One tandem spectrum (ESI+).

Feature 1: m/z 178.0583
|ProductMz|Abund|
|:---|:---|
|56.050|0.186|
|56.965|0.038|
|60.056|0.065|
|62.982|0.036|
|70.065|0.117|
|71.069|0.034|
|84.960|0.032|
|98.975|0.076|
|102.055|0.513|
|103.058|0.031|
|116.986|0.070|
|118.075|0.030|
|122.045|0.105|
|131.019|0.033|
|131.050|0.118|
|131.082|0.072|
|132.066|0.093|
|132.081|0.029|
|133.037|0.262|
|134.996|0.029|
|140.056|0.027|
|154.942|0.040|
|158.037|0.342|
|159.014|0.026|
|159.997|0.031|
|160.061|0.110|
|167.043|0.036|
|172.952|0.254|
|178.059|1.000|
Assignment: histidine, NC(Cc1c[nH]cn1)C(=O)O; C6H9N3O2, [M+Na]+. No standard was run. Likely class: Carboxylic acids and derivatives. (p = 0.94). Observed at 0.3 min.
Fragment ions: 56.050: C3H6N+ (loss of C3H3N2NaO2) | 70.065: C4H8N+ (loss of C2HN2NaO2) | 102.055: C4H8NO2+ (loss of C2HN2Na) | 133.037: C5H6N2NaO+ (loss of CH3NO) | 178.059: C6H9N3NaO2+ precursor
Candidates for C6H9N3O2 [M+Na]+, with the chance of each: histidine, NC(Cc1c[nH]cn1)C(=O)O: 94% | something else: 6%

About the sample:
Organism or sample type: Homo sapiens
MS platform: Q Exactive
Time: Visit1
Clinical group: sleep deprivation
Sampling clock time: 11:15
Method: C18 positive mode Q Exactive
Extract: methanol-water (4:1)
Material: blood plasma
Data set: ONR Primary - Human-Plasma
Keywords: GNPS, metabolomics, sleep, humans
